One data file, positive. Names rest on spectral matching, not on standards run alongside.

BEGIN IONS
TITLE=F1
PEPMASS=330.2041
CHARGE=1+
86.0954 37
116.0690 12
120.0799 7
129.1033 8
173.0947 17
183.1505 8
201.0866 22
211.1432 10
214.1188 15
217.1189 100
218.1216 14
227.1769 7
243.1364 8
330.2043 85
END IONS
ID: Likely formula C15H27N3O5 ([M+H]+, ion C15H28N3O5+). Confidence 0.95. RT = 118 s.
Chance of each structure for C15H27N3O5 [M+H]+: Ile-Pro-Thr, CCC(C)C(N)C(=O)N1CCCC1C(=O)NC(C(=O)O)C(C)O: 19%; Leu-Pro-Thr, CC(C)CC(N)C(=O)N1CCCC1C(=O)NC(C(=O)O)C(C)O: 6%; Ile-Thr-Pro, CCC(C)C(N)C(=O)NC(C(=O)N1CCCC1C(=O)O)C(C)O: 3%; something else: 72%

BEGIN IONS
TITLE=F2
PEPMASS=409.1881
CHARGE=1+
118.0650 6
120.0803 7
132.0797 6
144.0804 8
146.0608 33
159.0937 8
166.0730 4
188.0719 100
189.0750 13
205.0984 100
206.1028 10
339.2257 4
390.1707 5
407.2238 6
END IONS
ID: Composition C22H25N4O4+; not identified further. Likely class: Indoles and derivatives. Confidence 0.99. RT = 112 s

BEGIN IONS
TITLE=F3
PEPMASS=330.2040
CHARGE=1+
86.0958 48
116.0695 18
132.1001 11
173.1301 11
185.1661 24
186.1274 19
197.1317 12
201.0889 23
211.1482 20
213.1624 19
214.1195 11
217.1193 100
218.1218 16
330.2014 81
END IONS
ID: Likely formula C15H27N3O5 ([M+H]+, ion C15H28N3O5+). Confidence 0.95. RT = 117 s.
Chance of each structure for C15H27N3O5 [M+H]+: Ile-Pro-Thr, CCC(C)C(N)C(=O)N1CCCC1C(=O)NC(C(=O)O)C(C)O: 20%; Leu-Pro-Thr, CC(C)CC(N)C(=O)N1CCCC1C(=O)NC(C(=O)O)C(C)O: 6%; Ile-Thr-Pro, CCC(C)C(N)C(=O)NC(C(=O)N1CCCC1C(=O)O)C(C)O: 3%; something else: 71%

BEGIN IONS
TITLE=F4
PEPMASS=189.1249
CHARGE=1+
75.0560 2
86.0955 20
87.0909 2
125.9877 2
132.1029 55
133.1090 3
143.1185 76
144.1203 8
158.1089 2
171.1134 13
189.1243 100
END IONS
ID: Likely formula C8H16N2O3 ([M+H]+, ion C8H17N2O3+). Likely class: Carboxylic acids and derivatives. Confidence 1.00. RT = 85 s.
Chance of each structure for C8H16N2O3 [M+H]+: Gly-Ile, CCC(C)C(NC(=O)CN)C(=O)O: 17%; something else: 83%

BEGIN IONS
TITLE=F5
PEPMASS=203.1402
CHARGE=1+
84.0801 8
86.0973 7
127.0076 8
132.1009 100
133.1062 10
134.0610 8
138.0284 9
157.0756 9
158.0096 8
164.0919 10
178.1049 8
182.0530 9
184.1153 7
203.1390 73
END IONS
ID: Likely formula C9H18N2O3 ([M+H]+, ion C9H19N2O3+). Likely class: Carboxylic acids and derivatives. Confidence 0.92. RT = 90 s.
Chance of each structure for C9H18N2O3 [M+H]+: Ala-Leu, CC(C)CC(NC(=O)C(C)N)C(=O)O: 13%; Ala-Ile, CCC(C)C(NC(=O)C(C)N)C(=O)O: 11%; something else: 76%

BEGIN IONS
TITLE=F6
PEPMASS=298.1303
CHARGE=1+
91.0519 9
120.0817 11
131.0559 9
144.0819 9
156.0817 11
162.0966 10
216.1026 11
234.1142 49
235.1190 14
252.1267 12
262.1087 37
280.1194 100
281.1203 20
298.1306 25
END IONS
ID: Likely formula C14H19NO6 ([M+H]+, ion C14H20NO6+). Confidence 0.92. RT = 86 s.
Chance of each structure for C14H19NO6 [M+H]+: O=C(O)C(Cc1ccccc1)NCC1(O)OCC(O)C1O: 24%; O=C(O)C(Cc1ccccc1)NCC(=O)C(O)C(O)CO: 19%; something else: 57%

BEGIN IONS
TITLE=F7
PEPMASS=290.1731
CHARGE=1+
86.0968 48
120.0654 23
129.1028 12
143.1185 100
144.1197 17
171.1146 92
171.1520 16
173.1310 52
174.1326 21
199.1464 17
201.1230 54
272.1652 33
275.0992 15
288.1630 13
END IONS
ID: Likely formula C12H23N3O5 ([M+H]+, ion C12H24N3O5+). Confidence 0.96. RT = 98 s

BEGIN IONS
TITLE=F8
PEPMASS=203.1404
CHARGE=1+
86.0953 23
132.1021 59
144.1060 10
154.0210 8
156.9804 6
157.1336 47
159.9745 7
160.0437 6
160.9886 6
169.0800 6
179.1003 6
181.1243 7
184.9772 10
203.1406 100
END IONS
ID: Likely formula C9H18N2O3 ([M+H]+, ion C9H19N2O3+). Confidence 1.00. RT = 92 s.
Chance of each structure for C9H18N2O3 [M+H]+: Ala-Leu, CC(C)CC(NC(=O)C(C)N)C(=O)O: 36%; Ala-Ile, CCC(C)C(NC(=O)C(C)N)C(=O)O: 19%; H-Beta-Ala-Leu-OH, CC(C)CC(NC(=O)CCN)C(=O)O: 6%; something else: 39%

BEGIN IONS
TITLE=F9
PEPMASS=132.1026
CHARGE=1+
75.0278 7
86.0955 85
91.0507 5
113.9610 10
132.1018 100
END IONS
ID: Composition C6H14NO2+; not identified further. Likely class: Carboxylic acids and derivatives. Possibly formed in the source. Confidence 1.00. RT = 84 s

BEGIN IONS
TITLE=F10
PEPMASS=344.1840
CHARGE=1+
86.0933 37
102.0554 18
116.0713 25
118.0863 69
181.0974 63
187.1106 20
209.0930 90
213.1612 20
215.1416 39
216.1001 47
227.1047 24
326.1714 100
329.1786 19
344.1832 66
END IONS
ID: Likely formula C15H25N3O6 ([M+H]+, ion C15H26N3O6+). Confidence 0.93. RT = 105 s.
Chance of each structure for C15H25N3O6 [M+H]+: Glu-Val-Pro, CC(C)C(NC(=O)C(N)CCC(=O)O)C(=O)N1CCCC1C(=O)O: 19%; something else: 81%

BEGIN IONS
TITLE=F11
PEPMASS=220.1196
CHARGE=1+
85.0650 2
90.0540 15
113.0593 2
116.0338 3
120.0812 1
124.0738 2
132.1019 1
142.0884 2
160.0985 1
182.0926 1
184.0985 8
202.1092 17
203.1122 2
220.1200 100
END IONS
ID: Level 3: C9H17NO5 | [M+H]+ | pantothenic acid or isomer | O=C(O)CCNC(=O)C(O)C(C)(C)CO. RT = 102 s

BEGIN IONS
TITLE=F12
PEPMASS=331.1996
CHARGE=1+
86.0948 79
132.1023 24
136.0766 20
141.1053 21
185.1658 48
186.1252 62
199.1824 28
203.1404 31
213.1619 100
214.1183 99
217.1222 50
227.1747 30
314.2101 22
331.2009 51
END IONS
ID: Likely formula C14H26N4O5 ([M+H]+, ion C14H27N4O5+). Confidence 0.95. RT = 114 s

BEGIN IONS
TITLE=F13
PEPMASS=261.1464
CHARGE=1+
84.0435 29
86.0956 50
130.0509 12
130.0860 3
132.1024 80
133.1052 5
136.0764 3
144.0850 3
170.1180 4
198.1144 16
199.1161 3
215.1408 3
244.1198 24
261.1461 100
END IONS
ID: Likely formula C11H20N2O5 ([M+H]+, ion C11H21N2O5+). Confidence 0.76. RT = 115 s.
Chance of each structure for C11H20N2O5 [M+H]+: gamma-Glutamylleucine, CC(C)CC(NC(=O)CCC(N)C(=O)O)C(=O)O: 14%; gamma-Glu-Ile, CCC(C)C(NC(=O)CCC(N)C(=O)O)C(=O)O: 8%; something else: 78%

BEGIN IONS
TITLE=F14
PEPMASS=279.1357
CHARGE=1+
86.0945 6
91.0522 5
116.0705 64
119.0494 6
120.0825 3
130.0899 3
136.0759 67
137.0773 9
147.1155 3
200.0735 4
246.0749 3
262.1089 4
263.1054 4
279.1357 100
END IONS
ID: C14H18N2O4, [M+H]+: tyrosyl-proline or an isomer (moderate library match). NC(Cc1ccc(O)cc1)C(=O)N1CCCC1C(=O)O. Class: Organic acids and derivatives / Carboxylic acids and derivatives. RT = 109 s

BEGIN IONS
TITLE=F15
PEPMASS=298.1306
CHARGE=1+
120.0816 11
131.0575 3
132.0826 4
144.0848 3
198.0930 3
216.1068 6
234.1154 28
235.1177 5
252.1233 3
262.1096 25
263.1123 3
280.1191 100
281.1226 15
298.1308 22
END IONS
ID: Likely formula C14H19NO6 ([M+H]+, ion C14H20NO6+). Likely class: Carboxylic acids and derivatives. Confidence 0.95. RT = 92 s.
Chance of each structure for C14H19NO6 [M+H]+: O=C(O)C(Cc1ccccc1)NCC1(O)OCC(O)C1O: 24%; O=C(O)C(Cc1ccccc1)NCC(=O)C(O)C(O)CO: 19%; something else: 57%

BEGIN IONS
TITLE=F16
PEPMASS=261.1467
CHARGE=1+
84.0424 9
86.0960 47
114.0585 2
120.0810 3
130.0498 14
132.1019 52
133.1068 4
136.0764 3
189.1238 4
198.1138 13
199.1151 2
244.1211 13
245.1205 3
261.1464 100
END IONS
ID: Putatively gamma-Glutamylleucine (C11H20N2O5, [M+H]+): CC(C)CC(N=C(O)CCC(N)C(=O)O)C(=O)O No standard was run, so an isomer is possible. RT = 114 s

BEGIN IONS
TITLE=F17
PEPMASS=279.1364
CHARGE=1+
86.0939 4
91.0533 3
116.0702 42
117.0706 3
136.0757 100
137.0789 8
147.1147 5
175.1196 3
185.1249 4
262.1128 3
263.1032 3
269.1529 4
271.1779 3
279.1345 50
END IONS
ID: C14H18N2O4, [M+H]+: tyrosyl-proline or an isomer (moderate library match). NC(Cc1ccc(O)cc1)C(=O)N1CCCC1C(=O)O. Belongs to Carboxylic acids and derivatives. RT = 106 s

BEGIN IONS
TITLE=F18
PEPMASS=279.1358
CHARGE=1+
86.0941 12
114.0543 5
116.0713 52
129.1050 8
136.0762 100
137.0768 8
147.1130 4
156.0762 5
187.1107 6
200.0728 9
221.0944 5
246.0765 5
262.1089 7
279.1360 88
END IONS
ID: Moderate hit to tyrosyl-proline, NC(Cc1ccc(O)cc1)C(=O)N1CCCC1C(=O)O; C14H18N2O4 as [M+H]+. The formula is firmer than the structure. RT = 108 s

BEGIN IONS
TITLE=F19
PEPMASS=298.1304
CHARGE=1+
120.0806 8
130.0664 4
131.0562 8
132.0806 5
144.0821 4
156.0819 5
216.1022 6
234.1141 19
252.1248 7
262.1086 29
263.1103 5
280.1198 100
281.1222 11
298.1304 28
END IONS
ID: Likely formula C14H19NO6 ([M+H]+, ion C14H20NO6+). Likely class: Carboxylic acids and derivatives. Confidence 0.95. RT = 95 s.
Chance of each structure for C14H19NO6 [M+H]+: O=C(O)C(Cc1ccccc1)NCC1(O)OCC(O)C1O: 24%; O=C(O)C(Cc1ccccc1)NCC(=O)C(O)C(O)CO: 19%; something else: 57%

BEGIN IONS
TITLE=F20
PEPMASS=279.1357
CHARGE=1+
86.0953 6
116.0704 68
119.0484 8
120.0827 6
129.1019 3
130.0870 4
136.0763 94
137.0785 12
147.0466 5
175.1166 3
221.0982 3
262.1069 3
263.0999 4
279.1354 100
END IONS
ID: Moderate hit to tyrosyl-proline, NC(Cc1ccc(O)cc1)C(=O)N1CCCC1C(=O)O; C14H18N2O4 as [M+H]+. The formula is firmer than the structure. RT = 110 s

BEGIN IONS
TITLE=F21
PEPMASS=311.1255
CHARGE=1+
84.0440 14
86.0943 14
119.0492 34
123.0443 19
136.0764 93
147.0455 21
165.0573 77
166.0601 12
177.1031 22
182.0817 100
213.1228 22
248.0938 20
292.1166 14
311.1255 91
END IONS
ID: Level 3: C14H18N2O6 | [M+H]+ | Glutamyltyrosine or isomer | OC(=O)C(Cc1ccc(O)cc1)N=C(O)CCC(N)C(=O)O. Class: Organic acids and derivatives / Carboxylic acids and derivatives. RT = 100 s

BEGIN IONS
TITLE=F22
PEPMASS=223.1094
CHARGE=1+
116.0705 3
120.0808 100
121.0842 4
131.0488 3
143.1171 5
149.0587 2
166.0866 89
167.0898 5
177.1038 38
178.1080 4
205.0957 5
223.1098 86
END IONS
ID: Glycyl-L-phenylalanine, C11H14N2O3, [M+H]+, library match (level 2). SMILES C(Cc1ccccc1)(NC(=O)CN)C(=O)O. Belongs to Organic acids and derivatives > Carboxylic acids and derivatives. RT = 110 s

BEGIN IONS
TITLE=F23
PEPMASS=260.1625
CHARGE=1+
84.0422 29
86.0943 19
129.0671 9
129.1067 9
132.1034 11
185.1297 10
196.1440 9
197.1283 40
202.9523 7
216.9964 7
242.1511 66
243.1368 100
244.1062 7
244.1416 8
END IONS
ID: Likely formula C11H21N3O4 ([M+H]+, ion C11H22N3O4+). Likely class: Carboxylic acids and derivatives. Confidence 0.94. RT = 84 s

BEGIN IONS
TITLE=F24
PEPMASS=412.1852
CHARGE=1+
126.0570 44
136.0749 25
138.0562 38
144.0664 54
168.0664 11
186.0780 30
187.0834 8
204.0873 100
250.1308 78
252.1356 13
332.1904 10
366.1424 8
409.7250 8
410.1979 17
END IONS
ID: Likely formula C16H29NO11 ([M+H]+, ion C16H30NO11+). Likely class: Organooxygen compounds. Confidence 0.93. RT = 97 s.
Chance of each structure for C16H29NO11 [M+H]+: CCOC1OC(CO)C(O)C(OC2OC(CO)C(O)C(O)C2O)C1NC(C)=O (in silico): 16%; CCOC1OC(CO)C(O)C(OC2OC(CO)C(O)C(O)C2NC(C)=O)C1O: 3%; something else: 81%

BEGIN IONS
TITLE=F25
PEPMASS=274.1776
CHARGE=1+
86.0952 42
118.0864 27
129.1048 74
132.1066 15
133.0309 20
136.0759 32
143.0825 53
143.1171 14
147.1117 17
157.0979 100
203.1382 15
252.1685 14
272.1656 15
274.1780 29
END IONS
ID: Likely formula C12H23N3O4 ([M+H]+, ion C12H24N3O4+). Confidence 0.95. RT = 114 s

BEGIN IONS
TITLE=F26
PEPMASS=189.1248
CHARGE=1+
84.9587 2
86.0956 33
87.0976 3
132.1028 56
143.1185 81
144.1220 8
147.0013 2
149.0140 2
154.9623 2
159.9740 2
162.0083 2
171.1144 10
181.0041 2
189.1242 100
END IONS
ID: Likely formula C8H16N2O3 ([M+H]+, ion C8H17N2O3+). Likely class: Carboxylic acids and derivatives. Confidence 0.98. RT = 83 s.
Chance of each structure for C8H16N2O3 [M+H]+: Gly-Ile, CCC(C)C(NC(=O)CN)C(=O)O: 17%; something else: 83%

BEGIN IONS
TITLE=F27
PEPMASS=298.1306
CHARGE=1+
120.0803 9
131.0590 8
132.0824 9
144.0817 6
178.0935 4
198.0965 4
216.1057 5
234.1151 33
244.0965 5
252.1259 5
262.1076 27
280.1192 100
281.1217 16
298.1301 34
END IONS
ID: Likely formula C14H19NO6 ([M+H]+, ion C14H20NO6+). Likely class: Carboxylic acids and derivatives. Confidence 0.95. RT = 91 s.
Chance of each structure for C14H19NO6 [M+H]+: O=C(O)C(Cc1ccccc1)NCC1(O)OCC(O)C1O: 24%; O=C(O)C(Cc1ccccc1)NCC(=O)C(O)C(O)CO: 19%; something else: 57%

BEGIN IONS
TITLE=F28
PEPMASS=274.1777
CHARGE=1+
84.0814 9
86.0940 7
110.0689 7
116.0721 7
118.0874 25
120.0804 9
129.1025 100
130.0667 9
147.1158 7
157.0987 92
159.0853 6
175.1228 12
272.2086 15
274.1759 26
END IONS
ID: Likely formula C12H23N3O4 ([M+H]+, ion C12H24N3O4+). Confidence 0.94. RT = 112 s

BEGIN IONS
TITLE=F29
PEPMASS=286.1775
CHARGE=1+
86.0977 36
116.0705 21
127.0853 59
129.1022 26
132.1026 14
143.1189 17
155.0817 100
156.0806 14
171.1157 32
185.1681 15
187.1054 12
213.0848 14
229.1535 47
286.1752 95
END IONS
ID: Likely formula C13H23N3O4 ([M+H]+, ion C13H24N3O4+). Confidence 0.95. RT = 118 s

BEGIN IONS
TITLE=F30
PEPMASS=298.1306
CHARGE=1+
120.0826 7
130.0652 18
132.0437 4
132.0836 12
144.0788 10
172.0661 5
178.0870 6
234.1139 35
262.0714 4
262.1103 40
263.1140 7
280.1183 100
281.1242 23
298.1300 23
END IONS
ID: Likely formula C14H19NO6 ([M+H]+, ion C14H20NO6+). Likely class: Carboxylic acids and derivatives. Confidence 0.90. RT = 85 s.
Chance of each structure for C14H19NO6 [M+H]+: O=C(O)C(Cc1ccccc1)NCC1(O)OCC(O)C1O: 24%; O=C(O)C(Cc1ccccc1)NCC(=O)C(O)C(O)CO: 19%; something else: 57%

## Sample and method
Organism or sample type: Mus musculus
MS platform: maXis
Preparation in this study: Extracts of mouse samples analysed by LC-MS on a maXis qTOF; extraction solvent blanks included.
Study design: Mouse liver samples from models of steatohepatitis progressing to hepatocellular carcinoma (MUP-uPA diet model and STAM model) with different immune-deficient genotypes. Metabolomics compares genotypes against wild type.
Study: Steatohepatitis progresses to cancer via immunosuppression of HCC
